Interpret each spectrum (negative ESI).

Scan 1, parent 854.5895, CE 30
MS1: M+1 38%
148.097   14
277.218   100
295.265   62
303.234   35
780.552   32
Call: Lipid: PC 18:3_19:1 (C45H82NO8P, [M+CH3COO]-). tR 11.9 min.
Annotated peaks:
277.218 = C18H29O2-
295.265 = C19H35O2-
303.234 = C20H31O2-

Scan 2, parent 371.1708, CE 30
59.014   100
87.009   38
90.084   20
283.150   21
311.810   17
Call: The ion is C18H27O8-. Estimated probability 0.91. tR 11.9 min.
Annotated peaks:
59.014 = C2H3O2-
87.009 = C3H3O3-

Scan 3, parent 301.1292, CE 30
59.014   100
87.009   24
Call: The ion is C14H21O7-. Estimated probability 0.90. tR 11.9 min.
Annotated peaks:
59.014 = C2H3O2-
87.009 = C3H3O3-

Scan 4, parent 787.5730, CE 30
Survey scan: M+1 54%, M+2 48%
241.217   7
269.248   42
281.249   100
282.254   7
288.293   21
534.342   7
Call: Not annotated. tR 11.9 min.

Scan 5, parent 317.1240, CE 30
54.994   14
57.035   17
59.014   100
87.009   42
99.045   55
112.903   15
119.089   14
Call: The ion is C14H21O8-. Estimated probability 0.95. tR 11.9 min.
Annotated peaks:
57.035 = C3H5O-
59.014 = C2H3O2-
87.009 = C3H3O3-
99.045 = C5H7O2-

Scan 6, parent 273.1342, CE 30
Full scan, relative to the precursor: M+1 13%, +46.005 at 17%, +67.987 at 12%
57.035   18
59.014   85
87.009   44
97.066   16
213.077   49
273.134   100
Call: The ion is C13H21O6-. Estimated probability 1.00. tR 11.9 min.
Annotated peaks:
57.035 = C3H5O-
59.014 = C2H3O2-
87.009 = C3H3O3-
97.066 = C6H9O-
213.077 = C10H13O5- loss of C3H8O
273.134 = precursor

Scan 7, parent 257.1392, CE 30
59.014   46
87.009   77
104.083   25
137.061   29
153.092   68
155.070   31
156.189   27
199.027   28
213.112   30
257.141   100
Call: The ion is C13H21O5-. Estimated probability 0.98. tR 11.9 min.
Annotated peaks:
59.014 = C2H3O2-
87.009 = C3H3O3-
137.061 = C8H9O2-
153.092 = C9H13O2-
155.070 = C8H11O3-
213.112 = C11H17O4- loss of C2H4O
257.141 = precursor

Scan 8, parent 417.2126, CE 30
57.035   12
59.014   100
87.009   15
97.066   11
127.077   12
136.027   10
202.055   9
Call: The ion is C20H33O9-. Estimated probability 0.97. tR 11.9 min.
Annotated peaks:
57.035 = C3H5O-
59.014 = C2H3O2-
87.009 = C3H3O3-
97.066 = C6H9O-
127.077 = C7H11O2-

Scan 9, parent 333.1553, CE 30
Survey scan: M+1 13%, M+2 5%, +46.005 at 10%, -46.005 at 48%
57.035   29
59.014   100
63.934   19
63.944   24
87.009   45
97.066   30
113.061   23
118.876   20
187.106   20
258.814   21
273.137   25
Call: The ion is C15H25O8-. Estimated probability 0.93. tR 11.9 min.
Annotated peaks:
57.035 = C3H5O-
59.014 = C2H3O2-
87.009 = C3H3O3-
97.066 = C6H9O-
113.061 = C6H9O2-

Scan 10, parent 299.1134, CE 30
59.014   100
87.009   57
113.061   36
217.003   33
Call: The ion is C14H19O7-. Estimated probability 0.90. tR 11.9 min.
Annotated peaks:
59.014 = C2H3O2-
87.009 = C3H3O3-
113.061 = C6H9O2-

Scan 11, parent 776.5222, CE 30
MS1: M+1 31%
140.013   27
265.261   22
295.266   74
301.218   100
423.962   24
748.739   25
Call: Level 3: PE 19:1_20:5 | C44H76NO8P | [M-H]-. tR 11.9 min.
Annotated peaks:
140.013 = C2H7NO4P-
301.218 = C20H29O2-

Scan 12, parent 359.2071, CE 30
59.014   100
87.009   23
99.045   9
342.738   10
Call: The ion is C18H31O7-. Estimated probability 0.96. tR 11.9 min.
Annotated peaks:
59.014 = C2H3O2-
87.009 = C3H3O3-
99.045 = C5H7O2-

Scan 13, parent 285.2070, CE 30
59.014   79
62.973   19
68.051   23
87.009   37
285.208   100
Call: The ion is C16H29O4-. Estimated probability 0.95. tR 11.9 min.
Annotated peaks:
59.014 = C2H3O2-
87.009 = C3H3O3-
285.208 = precursor

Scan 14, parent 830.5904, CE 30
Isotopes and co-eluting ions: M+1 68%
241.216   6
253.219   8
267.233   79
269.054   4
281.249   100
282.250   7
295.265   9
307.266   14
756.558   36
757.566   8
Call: Lipid: PC 17:1_18:1 (C43H82NO8P, [M+CH3COO]-). tR 11.9 min.
Annotated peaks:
241.216 = C15H29O2-
267.233 = C17H31O2-
281.249 = C18H33O2-

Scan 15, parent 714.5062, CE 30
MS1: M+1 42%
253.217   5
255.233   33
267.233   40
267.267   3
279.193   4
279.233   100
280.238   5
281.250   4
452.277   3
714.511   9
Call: [M-H]- of PE 34:2, C39H74NO8P (rule-based lipid annotation). tR 11.9 min.
Annotated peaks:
253.217 = C16H29O2-
255.233 = C16H31O2-
267.233 = C17H31O2-
279.233 = C18H31O2-
714.511 = precursor

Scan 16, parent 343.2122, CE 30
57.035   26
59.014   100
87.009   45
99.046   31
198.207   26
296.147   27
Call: The ion is C18H31O6-. Estimated probability 1.00. tR 11.9 min.
Annotated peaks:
57.035 = C3H5O-
59.014 = C2H3O2-
87.009 = C3H3O3-
99.046 = C5H7O2-

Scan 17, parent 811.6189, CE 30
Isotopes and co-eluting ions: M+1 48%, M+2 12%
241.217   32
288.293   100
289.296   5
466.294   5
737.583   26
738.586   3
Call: Not annotated. tR 11.9 min.

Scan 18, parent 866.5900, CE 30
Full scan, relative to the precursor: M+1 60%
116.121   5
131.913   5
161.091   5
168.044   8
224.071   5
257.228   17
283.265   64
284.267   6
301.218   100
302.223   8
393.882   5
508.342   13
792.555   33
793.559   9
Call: Fragments are those of a phosphatidylcholine. Mass fits PC 18:0_20:5, C46H82NO8P, as [M+CH3COO]-. tR 11.9 min.
Annotated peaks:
224.071 = C14H10NO2-
257.228 = C19H29-
283.265 = C18H35O2-
301.218 = C20H29O2-
508.342 = C25H51NO7P-
792.555 = C45H79NO8P- loss of C3H6O2

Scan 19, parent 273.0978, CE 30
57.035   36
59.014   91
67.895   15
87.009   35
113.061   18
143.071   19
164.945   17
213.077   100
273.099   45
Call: The ion is C12H17O7-. Estimated probability 0.99. tR 11.9 min.
Annotated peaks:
57.035 = C3H5O-
59.014 = C2H3O2-
87.009 = C3H3O3-
113.061 = C6H9O2-
143.071 = C7H11O3-
213.077 = C10H13O5- loss of C2H4O2
273.099 = precursor

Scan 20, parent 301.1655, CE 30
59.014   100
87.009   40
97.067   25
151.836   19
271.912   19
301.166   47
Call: The ion is C15H25O6-. Estimated probability 0.97. tR 11.9 min.
Annotated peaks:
59.014 = C2H3O2-
87.009 = C3H3O3-
97.067 = C6H9O-
301.166 = precursor

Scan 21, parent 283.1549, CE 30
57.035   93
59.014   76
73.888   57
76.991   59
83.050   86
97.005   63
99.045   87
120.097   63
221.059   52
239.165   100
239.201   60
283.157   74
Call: The ion is C15H23O5-. Estimated probability 1.00. tR 11.9 min.
Annotated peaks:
57.035 = C3H5O-
59.014 = C2H3O2-
83.050 = C5H7O-
99.045 = C5H7O2-
239.165 = C14H23O3- loss of CO2
283.157 = precursor

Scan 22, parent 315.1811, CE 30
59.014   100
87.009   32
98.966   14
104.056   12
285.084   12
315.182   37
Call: The ion is C16H27O6-. Estimated probability 0.90. tR 11.9 min.
Annotated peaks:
59.014 = C2H3O2-
87.009 = C3H3O3-
315.182 = precursor

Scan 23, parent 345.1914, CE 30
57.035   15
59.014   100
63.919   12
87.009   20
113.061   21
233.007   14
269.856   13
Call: The ion is C17H29O7-. Estimated probability 0.98. tR 11.9 min.
Annotated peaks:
57.035 = C3H5O-
59.014 = C2H3O2-
87.009 = C3H3O3-
113.061 = C6H9O2-

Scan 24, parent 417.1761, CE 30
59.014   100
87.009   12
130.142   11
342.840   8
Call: The ion is C19H29O10-. Estimated probability 0.93. tR 11.9 min.
Annotated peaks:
59.014 = C2H3O2-
87.009 = C3H3O3-

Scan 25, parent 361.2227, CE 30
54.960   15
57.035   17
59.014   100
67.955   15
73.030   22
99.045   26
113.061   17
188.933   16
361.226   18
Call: The ion is C18H33O7-. Estimated probability 0.99. tR 11.9 min.
Annotated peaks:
57.035 = C3H5O-
59.014 = C2H3O2-
73.030 = C3H5O2-
99.045 = C5H7O2-
113.061 = C6H9O2-
361.226 = precursor

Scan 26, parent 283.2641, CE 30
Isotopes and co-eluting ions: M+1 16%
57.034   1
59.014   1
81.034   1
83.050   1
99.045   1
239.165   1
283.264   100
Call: The ion is C18H35O2-. Class: Fatty Acyls. May be an in-source fragment. Estimated probability 0.98. tR 12.0 min.
Annotated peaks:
57.034 = C3H5O-
59.014 = C2H3O2-
81.034 = C5H5O-
83.050 = C5H7O-
99.045 = C5H7O2-
283.264 = precursor

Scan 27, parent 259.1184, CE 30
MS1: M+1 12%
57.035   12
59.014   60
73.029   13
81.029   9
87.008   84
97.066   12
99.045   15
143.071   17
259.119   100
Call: The ion is C12H19O6-. Estimated probability 1.00. tR 12.0 min.
Annotated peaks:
57.035 = C3H5O-
59.014 = C2H3O2-
73.029 = C3H5O2-
87.008 = C3H3O3-
97.066 = C6H9O-
99.045 = C5H7O2-
143.071 = C7H11O3-
259.119 = precursor

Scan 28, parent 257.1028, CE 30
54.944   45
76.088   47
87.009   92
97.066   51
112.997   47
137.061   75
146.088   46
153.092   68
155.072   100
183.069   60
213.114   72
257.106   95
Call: The ion is C12H17O6-. Estimated probability 0.94. tR 12.0 min.
Annotated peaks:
87.009 = C3H3O3-
97.066 = C6H9O-
137.061 = C8H9O2-
153.092 = C9H13O2-
155.072 = C8H11O3-
213.114 = C11H17O4- loss of CO2

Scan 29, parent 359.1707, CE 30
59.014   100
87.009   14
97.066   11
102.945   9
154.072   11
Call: The ion is C17H27O8-. Estimated probability 0.92. tR 12.0 min.
Annotated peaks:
59.014 = C2H3O2-
87.009 = C3H3O3-
97.066 = C6H9O-

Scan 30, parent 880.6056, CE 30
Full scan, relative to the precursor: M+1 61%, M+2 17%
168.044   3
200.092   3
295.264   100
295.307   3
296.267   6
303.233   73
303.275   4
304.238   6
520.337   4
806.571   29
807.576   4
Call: Lipid: PC 19:1_20:4 (C47H84NO8P, [M+CH3COO]-). tR 12.0 min.
Annotated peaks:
295.264 = C19H35O2-
303.233 = C20H31O2-
806.571 = C46H81NO8P- loss of C3H6O2

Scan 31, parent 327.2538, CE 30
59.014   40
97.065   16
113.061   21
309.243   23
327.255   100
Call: The ion is C19H35O4-. Estimated probability 0.99. tR 12.0 min.
Annotated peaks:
59.014 = C2H3O2-
97.065 = C6H9O-
113.061 = C6H9O2-
309.243 = C19H33O3- loss of H2O
327.255 = precursor

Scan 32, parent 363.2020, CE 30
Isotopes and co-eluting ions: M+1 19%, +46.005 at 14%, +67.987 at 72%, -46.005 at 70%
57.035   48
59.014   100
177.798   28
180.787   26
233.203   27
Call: The ion is C17H31O8-. Estimated probability 0.90. tR 12.0 min.
Annotated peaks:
57.035 = C3H5O-
59.014 = C2H3O2-

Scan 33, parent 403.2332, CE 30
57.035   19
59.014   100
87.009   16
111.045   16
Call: The ion is C20H35O8-. Estimated probability 0.96. tR 12.0 min.
Annotated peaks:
57.035 = C3H5O-
59.014 = C2H3O2-
87.009 = C3H3O3-
111.045 = C6H7O2-

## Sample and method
Organism or sample type: Caenorhabditis elegans
Instrument: Thermo Orbitrap ID-X Tribrid
Study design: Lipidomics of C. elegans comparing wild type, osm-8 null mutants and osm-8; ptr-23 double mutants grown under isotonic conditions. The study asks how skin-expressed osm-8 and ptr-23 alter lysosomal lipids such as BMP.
Medium: NGM plates with OP50, 51 mM NaCl
Method: negative mode lipidomics, C18
Time: day 1 adult
Genotype: osm-8(dr170) mutant
Material: whole worms (day 1 adults)
Data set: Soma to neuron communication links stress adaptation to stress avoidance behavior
